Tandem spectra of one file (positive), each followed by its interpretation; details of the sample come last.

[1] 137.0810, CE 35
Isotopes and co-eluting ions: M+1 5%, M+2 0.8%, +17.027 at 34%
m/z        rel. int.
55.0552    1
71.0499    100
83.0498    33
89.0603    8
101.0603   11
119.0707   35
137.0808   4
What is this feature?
Ion formula C5H13O4+; adduct and structure open. Class: Organooxygen compounds. Estimated probability 1.00. Eluted at 251 s.
Peak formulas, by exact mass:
  71.0499 C4H7O+ loss of CH6O3
  83.0498 C5H7O+ loss of 3 H2O
  89.0603 C4H9O2+ loss of CH4O2
  101.0603 C5H9O2+ loss of 2 H2O
  119.0707 C5H11O3+ loss of H2O
  137.0808 C5H13O4+ (precursor)

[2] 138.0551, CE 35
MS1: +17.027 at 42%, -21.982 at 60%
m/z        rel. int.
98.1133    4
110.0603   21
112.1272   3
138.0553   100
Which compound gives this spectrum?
Ion formula C7H8NO2+; adduct and structure open. Estimated probability 1.00. Eluted at 158 s.
Peak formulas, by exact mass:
  110.0603 C6H8NO+ loss of CO
  138.0553 C7H8NO2+ (precursor)

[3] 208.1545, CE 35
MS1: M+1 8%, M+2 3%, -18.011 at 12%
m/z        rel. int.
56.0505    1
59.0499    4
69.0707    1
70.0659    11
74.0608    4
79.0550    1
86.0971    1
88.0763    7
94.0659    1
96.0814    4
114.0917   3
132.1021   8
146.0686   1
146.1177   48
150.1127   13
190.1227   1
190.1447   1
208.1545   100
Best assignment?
Ion formula C9H22NO4+; adduct and structure open. Estimated probability 1.00. Eluted at 145 s.
Peak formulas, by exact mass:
  59.0499 C3H7O+ loss of C6H15NO3
  70.0659 C4H8N+ loss of C5H14O4
  74.0608 C3H8NO+ loss of C6H14O3
  88.0763 C4H10NO+ loss of C5H12O3
  96.0814 C6H10N+ loss of C3H12O4
  114.0917 C6H12NO+ loss of C3H10O3
  132.1021 C6H14NO2+ loss of C3H8O2
  146.1177 C7H16NO2+ loss of C2H6O2
  150.1127 C6H16NO3+ loss of C3H6O
  208.1545 C9H22NO4+ (precursor)

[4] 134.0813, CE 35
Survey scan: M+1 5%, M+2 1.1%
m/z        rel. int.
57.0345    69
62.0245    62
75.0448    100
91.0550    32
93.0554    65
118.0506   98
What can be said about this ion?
Ion formula C5H12NO3+; adduct and structure open. Estimated probability 0.94. Eluted at 199 s.
Peak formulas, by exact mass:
  57.0345 C3H5O+ loss of C2H7NO2
  62.0245 CH4NO2+ loss of C4H8O
  75.0448 C3H7O2+ loss of C2H5NO
  93.0554 C3H9O3+ loss of C2H3N
  118.0506 C4H8NO3+ loss of CH4

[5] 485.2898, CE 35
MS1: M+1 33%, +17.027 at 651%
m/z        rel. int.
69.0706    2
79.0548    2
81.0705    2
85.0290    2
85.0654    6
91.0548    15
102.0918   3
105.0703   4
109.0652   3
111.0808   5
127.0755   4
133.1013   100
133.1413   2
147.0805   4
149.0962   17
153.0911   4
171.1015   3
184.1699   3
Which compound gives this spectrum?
[M+H]+ of C29H40O6; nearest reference c1cc(C2OC(C(O)CO)C3OC(c4ccc(CCC)cc4)OC(CCC)C3O2)ccc1CCC, or a close isomer. (Benzenoids / Benzene and substituted derivatives). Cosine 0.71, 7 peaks. Eluted at 91 s.
Peak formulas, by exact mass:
  91.0548 C7H7+
  105.0703 C8H9+
  111.0808 C7H11O+
  133.1013 C10H13+
  147.0805 C10H11O+
  149.0962 C10H13O+
  153.0911 C9H13O2+

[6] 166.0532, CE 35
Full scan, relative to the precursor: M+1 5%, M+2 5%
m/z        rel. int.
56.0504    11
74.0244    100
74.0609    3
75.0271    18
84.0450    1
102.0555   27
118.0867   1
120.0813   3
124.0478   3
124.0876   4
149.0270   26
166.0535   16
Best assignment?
Putatively Methionine sulfoxide (C5H11NO3S, [M+H]+): CS(=O)CCC(N)C(=O)O. Compound class: Organic acids and derivatives / Carboxylic acids and derivatives. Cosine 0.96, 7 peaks. Eluted at 381 s.
Peak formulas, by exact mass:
  56.0504 C3H6N+ loss of C2H6O3S
  74.0244 C2H4NO2+ loss of C3H8OS
  74.0609 C3H8NO+ loss of C2H4O2S
  84.0450 C4H6NO+ loss of CH6O2S
  102.0555 C4H8NO2+ loss of CH4OS
  149.0270 C5H9O3S+ loss of NH3
  166.0535 C5H12NO3S+ (precursor)

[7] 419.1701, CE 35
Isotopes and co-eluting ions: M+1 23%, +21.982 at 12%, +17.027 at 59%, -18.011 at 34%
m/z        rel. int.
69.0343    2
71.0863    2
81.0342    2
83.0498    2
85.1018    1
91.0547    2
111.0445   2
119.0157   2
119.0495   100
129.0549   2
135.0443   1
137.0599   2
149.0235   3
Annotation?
Ion formula C22H27O8+; adduct and structure open. Class: Benzene and substituted derivatives. Estimated probability 0.96. Eluted at 124 s.
Candidates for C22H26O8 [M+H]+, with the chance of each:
  Cc1ccc(C(=O)OCC(O)C(O)C(O)C(O)COC(=O)c2ccc(C)cc2)cc1 (in silico) 0.14
  none of these 0.86
Peak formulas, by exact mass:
  119.0495 C8H7O+

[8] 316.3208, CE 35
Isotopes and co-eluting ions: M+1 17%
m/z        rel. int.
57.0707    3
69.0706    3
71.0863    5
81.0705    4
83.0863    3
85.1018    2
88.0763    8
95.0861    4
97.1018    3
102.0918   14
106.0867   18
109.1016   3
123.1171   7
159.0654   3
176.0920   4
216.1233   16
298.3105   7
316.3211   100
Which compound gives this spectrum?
Ion formula C19H42NO2+; adduct and structure open. Estimated probability 1.00. Eluted at 104 s.
Peak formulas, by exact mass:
  57.0707 C4H9+
  69.0706 C5H9+
  71.0863 C5H11+
  81.0705 C6H9+
  83.0863 C6H11+
  85.1018 C6H13+
  95.0861 C7H11+
  97.1018 C7H13+
  109.1016 C8H13+
  123.1171 C9H15+ loss of C10H27NO2
  298.3105 C19H40NO+ loss of H2O
  316.3211 C19H42NO2+ (precursor)

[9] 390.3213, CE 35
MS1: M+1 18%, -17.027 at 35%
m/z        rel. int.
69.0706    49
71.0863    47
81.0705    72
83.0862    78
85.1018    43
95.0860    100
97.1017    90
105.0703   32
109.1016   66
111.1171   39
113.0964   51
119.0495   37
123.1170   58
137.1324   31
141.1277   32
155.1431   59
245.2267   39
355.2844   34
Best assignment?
Ion formula C21H44NO5+; adduct and structure open. Estimated probability 0.99. Eluted at 99 s.
Peak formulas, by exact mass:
  69.0706 C5H9+
  71.0863 C5H11+
  81.0705 C6H9+
  83.0862 C6H11+
  85.1018 C6H13+
  95.0860 C7H11+
  97.1017 C7H13+
  105.0703 C8H9+
  109.1016 C8H13+
  111.1171 C8H15+
  113.0964 C7H13O+
  119.0495 C8H7O+
  123.1170 C9H15+
  137.1324 C10H17+
  141.1277 C9H17O+
  155.1431 C10H19O+
  245.2267 C18H29+ loss of C3H15NO5
  355.2844 C21H39O4+ loss of H2O + NH3

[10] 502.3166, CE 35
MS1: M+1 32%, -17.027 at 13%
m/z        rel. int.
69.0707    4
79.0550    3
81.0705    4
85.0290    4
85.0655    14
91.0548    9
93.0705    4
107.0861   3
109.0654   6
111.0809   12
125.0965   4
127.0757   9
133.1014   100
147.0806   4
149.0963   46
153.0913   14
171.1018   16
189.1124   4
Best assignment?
C29H40O6, [M+NH4]+: CCCc1ccc(C2OC(C(O)CO)C3OC(c4ccc(CCC)cc4)OC(CCC)C3O2)cc1 or an isomer (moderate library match). Class: Benzenoids / Benzene and substituted derivatives. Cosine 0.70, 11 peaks. Eluted at 136 s.
Peak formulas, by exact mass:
  79.0550 C6H7+
  85.0655 C5H9O+
  91.0548 C7H7+
  109.0654 C7H9O+
  133.1014 C10H13+
  147.0806 C10H11O+
  149.0963 C10H13O+
  153.0913 C9H13O2+
  171.1018 C9H15O3+
  189.1124 C9H17O4+

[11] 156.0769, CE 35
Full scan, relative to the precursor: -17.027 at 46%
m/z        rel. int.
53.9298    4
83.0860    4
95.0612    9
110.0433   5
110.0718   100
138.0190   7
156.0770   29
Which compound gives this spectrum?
Ion C6H10N3O2+, likely [M+H]+ of C6H9N3O2; structure open. Class: Carboxylic acids and derivatives. Estimated probability 0.93. Eluted at 301 s.
Candidates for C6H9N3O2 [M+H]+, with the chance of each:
  histidine, NC(Cc1c[nH]cn1)C(=O)O 0.48
  Cc1ncc(N)n1CC(=O)O (in silico) 0.04
  2-amino-1,3-diazabicyclo[3.2.0]hept-2-ene-7-carboxylic acid, NC1=NCC2CC(C(=O)O)N12 0.04
  none of these 0.44
Peak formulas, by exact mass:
  95.0612 C5H7N2+ loss of CH3NO2
  110.0718 C5H8N3+ loss of CH2O2
  156.0770 C6H10N3O2+ (precursor)

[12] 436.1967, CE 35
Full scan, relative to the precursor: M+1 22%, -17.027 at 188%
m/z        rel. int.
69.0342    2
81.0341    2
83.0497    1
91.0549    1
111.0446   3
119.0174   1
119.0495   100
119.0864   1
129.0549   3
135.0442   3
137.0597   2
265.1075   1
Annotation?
Ion C22H30NO8+, likely [M+NH4]+ of C22H26O8; structure open. Class: Benzene and substituted derivatives. Estimated probability 0.99. Eluted at 102 s.
Peak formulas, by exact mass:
  119.0495 C8H7O+

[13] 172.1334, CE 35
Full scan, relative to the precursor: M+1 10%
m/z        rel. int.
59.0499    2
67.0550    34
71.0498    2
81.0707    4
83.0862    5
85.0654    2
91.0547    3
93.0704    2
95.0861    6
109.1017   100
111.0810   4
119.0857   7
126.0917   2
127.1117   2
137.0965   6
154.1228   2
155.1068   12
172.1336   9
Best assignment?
Level 3: related to FA 9:2, with +H3N (+17.0265 Da). That gives C9H18NO2+. Suggests ammonia added, most simply the ammonium adduct of the same compound. The scaffold is a hypothesis. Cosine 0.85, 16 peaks. Eluted at 136 s.
Peak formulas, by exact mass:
  59.0499 C3H7O+ loss of C6H11NO
  67.0550 C5H7+ loss of C4H11NO2
  71.0498 C4H7O+ loss of C5H11NO
  81.0707 C6H9+ loss of C3H9NO2
  83.0862 C6H11+ loss of C3H7NO2
  85.0654 C5H9O+ loss of C4H9NO
  91.0547 C7H7+ loss of C2H11NO2
  93.0704 C7H9+ loss of C2H9NO2
  95.0861 C7H11+ loss of C2H7NO2
  109.1017 C8H13+ loss of CH5NO2
  111.0810 C7H11O+ loss of C2H7NO
  119.0857 C9H11+ loss of 2 H2O + NH3
  126.0917 C7H12NO+ loss of C2H6O
  137.0965 C9H13O+ loss of H2O + NH3
  154.1228 C9H16NO+ loss of H2O
  155.1068 C9H15O2+ loss of NH3
  172.1336 C9H18NO2+ (precursor)

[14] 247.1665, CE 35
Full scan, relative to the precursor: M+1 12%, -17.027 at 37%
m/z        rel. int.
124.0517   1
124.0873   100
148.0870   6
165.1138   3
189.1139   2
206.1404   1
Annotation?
Ion formula C12H19N6+; adduct and structure open. This ion alone may not settle the call. Estimated probability 0.98. Eluted at 11 s.
Peak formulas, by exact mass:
  124.0873 C6H10N3+ loss of C6H9N3
  148.0870 C8H10N3+ loss of C4H9N3

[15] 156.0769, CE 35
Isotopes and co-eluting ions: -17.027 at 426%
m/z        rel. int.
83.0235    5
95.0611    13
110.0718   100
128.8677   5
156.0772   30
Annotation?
Ion formula C6H10N3O2+; adduct and structure open. May be an in-source fragment. Estimated probability 1.00. Eluted at 323 s.
Peak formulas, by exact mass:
  83.0235 C3H3N2O+ loss of C3H7NO
  95.0611 C5H7N2+ loss of CH3NO2
  110.0718 C5H8N3+ loss of CH2O2
  156.0772 C6H10N3O2+ (precursor)

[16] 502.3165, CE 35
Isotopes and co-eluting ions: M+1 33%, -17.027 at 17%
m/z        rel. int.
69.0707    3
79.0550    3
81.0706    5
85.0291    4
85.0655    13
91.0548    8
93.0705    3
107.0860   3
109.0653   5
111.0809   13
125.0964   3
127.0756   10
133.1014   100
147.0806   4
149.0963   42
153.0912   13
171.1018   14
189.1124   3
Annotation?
C29H40O6, [M+NH4]+: CCCc1ccc(C2OC(C(O)CO)C3OC(c4ccc(CCC)cc4)OC(CCC)C3O2)cc1 or an isomer (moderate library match). (Benzenoids / Benzene and substituted derivatives). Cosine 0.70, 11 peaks. Eluted at 110 s.
Peak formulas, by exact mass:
  79.0550 C6H7+
  85.0655 C5H9O+
  91.0548 C7H7+
  109.0653 C7H9O+
  133.1014 C10H13+
  147.0806 C10H11O+
  149.0963 C10H13O+
  153.0912 C9H13O2+
  171.1018 C9H15O3+
  189.1124 C9H17O4+

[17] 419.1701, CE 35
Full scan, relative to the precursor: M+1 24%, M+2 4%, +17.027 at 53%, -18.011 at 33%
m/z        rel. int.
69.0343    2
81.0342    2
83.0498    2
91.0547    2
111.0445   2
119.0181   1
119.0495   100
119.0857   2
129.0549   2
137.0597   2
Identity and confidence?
Ion formula C22H27O8+; adduct and structure open. Class: Benzene and substituted derivatives. Estimated probability 0.96. Eluted at 99 s.
Candidates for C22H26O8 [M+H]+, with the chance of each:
  Cc1ccc(C(=O)OCC(O)C(O)C(O)C(O)COC(=O)c2ccc(C)cc2)cc1 (in silico) 0.14
  none of these 0.86
Peak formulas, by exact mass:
  119.0495 C8H7O+

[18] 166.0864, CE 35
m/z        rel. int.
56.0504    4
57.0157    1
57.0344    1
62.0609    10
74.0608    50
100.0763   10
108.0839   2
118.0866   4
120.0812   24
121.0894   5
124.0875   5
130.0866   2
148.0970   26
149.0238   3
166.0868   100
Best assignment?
Ion formula C9H12NO2+; adduct and structure open. Estimated probability 0.99. Eluted at 323 s.
Candidates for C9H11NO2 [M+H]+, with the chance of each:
  2-(4-aminophenyl)propanoic acid, CC(C(=O)O)c1ccc(N)cc1 0.10
  Phenylalanine, NC(Cc1ccccc1)C(=O)O 0.05
  none of these 0.85
Peak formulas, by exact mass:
  56.0504 C3H6N+ loss of C6H6O2
  62.0609 C2H8NO+ loss of C7H4O
  74.0608 C3H8NO+ loss of C6H4O
  100.0763 C5H10NO+ loss of C4H2O
  120.0812 C8H10N+ loss of CH2O2
  121.0894 C8H11N+•
  166.0868 C9H12NO2+ (precursor)

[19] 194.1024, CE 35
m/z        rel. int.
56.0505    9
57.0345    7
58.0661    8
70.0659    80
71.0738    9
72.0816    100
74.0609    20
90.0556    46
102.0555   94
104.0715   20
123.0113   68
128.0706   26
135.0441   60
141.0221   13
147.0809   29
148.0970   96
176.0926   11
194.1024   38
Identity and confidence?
Ion C7H16NO5+, likely [M+H]+ of C7H15NO5; structure open. Class: Carboxylic acids and derivatives. Estimated probability 0.98. Eluted at 358 s.
Candidates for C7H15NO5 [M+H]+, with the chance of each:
  CC(NCC(O)C(O)CO)C(=O)O 0.14
  CC(NC(CO)(CO)CO)C(=O)O 0.04
  CC(O)C(=O)NC(CO)(CO)CO 0.03
  none of these 0.79
Peak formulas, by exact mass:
  56.0505 C3H6N+ loss of C4H10O5
  57.0345 C3H5O+ loss of C4H11NO4
  58.0661 C3H8N+ loss of C4H8O5
  70.0659 C4H8N+ loss of C3H8O5
  72.0816 C4H10N+ loss of C3H6O5
  74.0609 C3H8NO+ loss of C4H8O4
  90.0556 C3H8NO2+ loss of C4H8O3
  102.0555 C4H8NO2+ loss of C3H8O3
  104.0715 C4H10NO2+ loss of C3H6O3
  128.0706 C6H10NO2+ loss of CH6O3
  148.0970 C6H14NO3+ loss of CH2O2
  176.0926 C7H14NO4+ loss of H2O
  194.1024 C7H16NO5+ (precursor)

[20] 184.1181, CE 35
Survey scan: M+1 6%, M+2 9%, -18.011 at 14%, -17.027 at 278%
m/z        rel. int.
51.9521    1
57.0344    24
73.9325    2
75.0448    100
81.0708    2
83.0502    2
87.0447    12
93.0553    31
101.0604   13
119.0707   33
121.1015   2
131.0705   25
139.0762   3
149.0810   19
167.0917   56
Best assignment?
Ion C6H18NO5+, likely [M+NH4]+ of C6H14O5; structure open. Class: Glycerolipids. Estimated probability 1.00. Eluted at 248 s.
Candidates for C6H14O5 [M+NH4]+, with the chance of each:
  Diglycerol, OCC(O)COCC(O)CO 0.48
  none of these 0.52
Peak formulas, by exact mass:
  57.0344 C3H5O+ loss of C3H13NO4
  75.0448 C3H7O2+ loss of C3H11NO3
  87.0447 C4H7O2+ loss of C2H11NO3
  93.0553 C3H9O3+ loss of C3H9NO2
  101.0604 C5H9O2+ loss of CH9NO3
  119.0707 C5H11O3+ loss of CH7NO2
  131.0705 C6H11O3+ loss of 2 H2O + NH3
  149.0810 C6H13O4+ loss of H2O + NH3
  167.0917 C6H15O5+ loss of NH3

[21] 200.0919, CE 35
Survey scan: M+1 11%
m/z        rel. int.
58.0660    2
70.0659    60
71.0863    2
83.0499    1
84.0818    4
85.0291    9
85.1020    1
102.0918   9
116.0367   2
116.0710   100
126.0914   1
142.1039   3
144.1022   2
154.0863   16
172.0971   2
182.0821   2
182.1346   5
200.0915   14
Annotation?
Ion C9H14NO4+, likely [M+H]+ of C9H13NO4; structure open. Class: Carboxylic acids and derivatives. Estimated probability 0.98. Eluted at 224 s.
Candidates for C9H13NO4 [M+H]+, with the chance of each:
  1-(3-oxobutanoyl)pyrrolidine-2-carboxylic acid, CC(=O)CC(=O)N1CCCC1C(=O)O (in silico) 0.14
  1-(4-oxobutanoyl)pyrrolidine-2-carboxylic acid, O=CCCC(=O)N1CCCC1C(=O)O 0.06
  (2-oxo-2-pyrrolidin-2-ylacetyl) propanoate, CCC(=O)OC(=O)C(=O)C1CCCN1 0.06
  none of these 0.74
Peak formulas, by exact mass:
  70.0659 C4H8N+ loss of C5H6O4
  85.0291 C4H5O2+ loss of C5H9NO2
  102.0918 C5H12NO+ loss of C4H2O3
  116.0710 C5H10NO2+ loss of C4H4O2
  154.0863 C8H12NO2+ loss of CH2O2
  200.0915 C9H14NO4+ (precursor)

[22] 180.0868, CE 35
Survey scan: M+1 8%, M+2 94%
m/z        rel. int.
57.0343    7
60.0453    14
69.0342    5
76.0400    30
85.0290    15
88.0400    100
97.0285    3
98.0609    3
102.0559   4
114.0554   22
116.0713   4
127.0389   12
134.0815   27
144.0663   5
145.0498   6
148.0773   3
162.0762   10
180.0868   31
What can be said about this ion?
Ion C6H14NO5+, likely [M+H]+ of C6H13NO5; structure open. Estimated probability 0.99. Eluted at 398 s.
Candidates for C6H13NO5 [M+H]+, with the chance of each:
  2-(2,3,4-trihydroxybutylamino)acetic acid, O=C(O)CNCC(O)C(O)CO 0.42
  Tricine, O=C(O)CNC(CO)(CO)CO 0.22
  2-amino-3-(2,3-dihydroxypropoxy)propanoic acid, NC(COCC(O)CO)C(=O)O 0.05
  none of these 0.31
Peak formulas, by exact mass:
  57.0343 C3H5O+ loss of C3H9NO4
  60.0453 C2H6NO+ loss of C4H8O4
  69.0342 C4H5O+ loss of C2H9NO4
  76.0400 C2H6NO2+ loss of C4H8O3
  85.0290 C4H5O2+ loss of C2H9NO3
  88.0400 C3H6NO2+ loss of C3H8O3
  102.0559 C4H8NO2+ loss of C2H6O3
  114.0554 C5H8NO2+ loss of CH6O3
  127.0389 C6H7O3+ loss of 2 H2O + NH3
  134.0815 C5H12NO3+ loss of CH2O2
  144.0663 C6H10NO3+ loss of 2 H2O
  145.0498 C6H9O4+ loss of H2O + NH3
  162.0762 C6H12NO4+ loss of H2O
  180.0868 C6H14NO5+ (precursor)

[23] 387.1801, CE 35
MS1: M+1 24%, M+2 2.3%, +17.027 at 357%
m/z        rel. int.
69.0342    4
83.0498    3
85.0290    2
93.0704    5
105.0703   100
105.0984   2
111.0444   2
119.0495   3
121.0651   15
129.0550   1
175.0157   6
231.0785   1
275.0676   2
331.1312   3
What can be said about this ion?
Ion C22H27O6+, likely [M+H]+ of C22H26O6; structure open. Estimated probability 0.90. Eluted at 115 s.
Candidates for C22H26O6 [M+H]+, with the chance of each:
  Cc1ccc(C2OC3COC(c4ccc(C)cc4)OC3C(C(O)CO)O2)cc1 0.51
  Cc1ccc(C2OCC(C3OC(c4ccc(C)cc4)OC3C(O)CO)O2)cc1 0.05
  Cc1ccc(C2OCC(C(O)C(O)C3COC(c4ccc(C)cc4)O3)O2)cc1 0.04
  none of these 0.40
Peak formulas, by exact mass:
  93.0704 C7H9+
  105.0703 C8H9+
  121.0651 C8H9O+

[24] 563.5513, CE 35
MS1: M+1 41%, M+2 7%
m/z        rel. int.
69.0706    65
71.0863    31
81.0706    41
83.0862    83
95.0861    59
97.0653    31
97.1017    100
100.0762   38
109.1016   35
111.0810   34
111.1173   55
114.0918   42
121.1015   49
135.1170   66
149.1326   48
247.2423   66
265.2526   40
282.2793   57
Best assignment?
Ion formula C36H71N2O2+; adduct and structure open. Class: Fatty Acyls. Estimated probability 1.00. Eluted at 155 s.
Peak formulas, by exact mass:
  69.0706 C5H9+
  71.0863 C5H11+
  81.0706 C6H9+
  83.0862 C6H11+
  95.0861 C7H11+
  97.0653 C6H9O+
  97.1017 C7H13+
  100.0762 C5H10NO+
  109.1016 C8H13+
  111.0810 C7H11O+
  111.1173 C8H15+
  114.0918 C6H12NO+
  121.1015 C9H13+
  135.1170 C10H15+
  149.1326 C11H17+
  247.2423 C18H31+
  265.2526 C18H33O+
  282.2793 C18H36NO+

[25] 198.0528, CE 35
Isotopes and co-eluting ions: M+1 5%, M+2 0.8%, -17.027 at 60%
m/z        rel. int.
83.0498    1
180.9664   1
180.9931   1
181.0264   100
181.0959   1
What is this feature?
Ion formula C5H13NO5P+; adduct and structure open. Class: Organic phosphoric acids and derivatives. Estimated probability 0.98. Eluted at 133 s.
Candidates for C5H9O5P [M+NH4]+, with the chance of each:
  O=P12OCC(CO)(CO1)CO2 0.27
  none of these 0.73
Peak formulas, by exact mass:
  181.0264 C5H10O5P+ loss of NH3

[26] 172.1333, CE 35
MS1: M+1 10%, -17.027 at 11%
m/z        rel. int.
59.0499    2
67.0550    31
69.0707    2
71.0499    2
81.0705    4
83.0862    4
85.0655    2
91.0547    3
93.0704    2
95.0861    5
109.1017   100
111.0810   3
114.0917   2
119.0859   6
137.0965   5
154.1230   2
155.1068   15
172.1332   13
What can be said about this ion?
Ion formula C9H18NO2+; adduct and structure open. Estimated probability 1.00. Eluted at 113 s.
Peak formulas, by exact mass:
  67.0550 C5H7+ loss of C4H11NO2
  83.0862 C6H11+ loss of C3H7NO2
  95.0861 C7H11+ loss of C2H7NO2
  109.1017 C8H13+ loss of CH5NO2
  119.0859 C9H11+ loss of 2 H2O + NH3
  137.0965 C9H13O+ loss of H2O + NH3
  155.1068 C9H15O2+ loss of NH3
  172.1332 C9H18NO2+ (precursor)

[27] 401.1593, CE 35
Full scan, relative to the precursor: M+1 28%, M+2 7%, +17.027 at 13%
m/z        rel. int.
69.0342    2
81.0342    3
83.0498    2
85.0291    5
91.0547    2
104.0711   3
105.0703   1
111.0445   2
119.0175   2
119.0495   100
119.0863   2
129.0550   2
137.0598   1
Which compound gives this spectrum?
Ion C22H25O7+, likely [M+H]+ of C22H24O7; structure open. Class: Benzene and substituted derivatives. Estimated probability 0.94. Eluted at 107 s.
Peak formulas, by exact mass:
  85.0291 C4H5O2+
  119.0495 C8H7O+

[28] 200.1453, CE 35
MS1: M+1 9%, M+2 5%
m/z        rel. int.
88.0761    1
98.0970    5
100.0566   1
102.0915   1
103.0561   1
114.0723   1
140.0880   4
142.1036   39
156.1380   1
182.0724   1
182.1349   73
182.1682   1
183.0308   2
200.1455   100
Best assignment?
[M+H]+, C9H18BNO3, CC1CN2CC(C)OB(O1)OC(C)C2, Triisopropanolamine borate [level 2] Isomers are not excluded. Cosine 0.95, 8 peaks. Eluted at 130 s.

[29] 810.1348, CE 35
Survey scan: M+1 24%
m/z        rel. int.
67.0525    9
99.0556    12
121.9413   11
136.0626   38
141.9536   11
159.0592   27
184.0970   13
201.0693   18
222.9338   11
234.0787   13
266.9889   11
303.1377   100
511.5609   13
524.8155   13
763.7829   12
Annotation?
[M+H]+ of C23H38N7O17P3S: Acetyl-CoA, CC(=O)SCCNC(=O)CCNC(=O)C(O)C(C)(C)COP(=O)(O)OP(=O)(O)OCC1OC(n2cnc3c(N)ncnc32)C(O)C1OP(=O)(O)O, or an isomer much like it. Class: Fatty Acyls. Estimated probability 0.94. Eluted at 404 s.
Candidates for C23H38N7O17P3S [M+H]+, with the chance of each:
  Acetyl-CoA, CC(=O)SCCNC(=O)CCNC(=O)C(O)C(C)(C)COP(=O)(O)OP(=O)(O)OCC1OC(n2cnc3c(N)ncnc32)C(O)C1OP(=O)(O)O 0.45
  CC(=O)SCCNC(=O)CCNC(=O)C(O)C(C)(C)COP(=O)(O)OP(=O)(O)OCC1OC(n2cnc3c(N)ncnc32)C(OP(=O)(O)O)C1O 0.04
  CC(C)(COP(=O)(O)OP(=O)(O)OCC1OC(n2cnc3c(N)ncnc32)C(O)C1OP(=O)(O)O)C(O)C(=O)NCCC(=O)NCCSCC=O 0.03
  none of these 0.48
Peak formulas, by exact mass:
  99.0556 C4H7N2O+
  136.0626 C5H6N5+
  159.0592 C6H11N2OS+

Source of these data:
Species: Mus musculus
Mass spectrometer: Thermo Q Exactive Orbitrap
Study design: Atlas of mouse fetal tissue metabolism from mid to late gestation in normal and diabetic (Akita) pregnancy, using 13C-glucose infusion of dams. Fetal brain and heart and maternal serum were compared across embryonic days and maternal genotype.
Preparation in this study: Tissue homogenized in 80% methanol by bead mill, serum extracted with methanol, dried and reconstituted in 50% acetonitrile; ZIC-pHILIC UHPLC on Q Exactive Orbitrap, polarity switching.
Genotype: Akita diabetic dam
Material: fetal heart
Treatment: 13C-glucose infusion of dam for 3 hours
Health: diabetic pregnancy (hyperglycemic)
Time: embryonic day 10
Data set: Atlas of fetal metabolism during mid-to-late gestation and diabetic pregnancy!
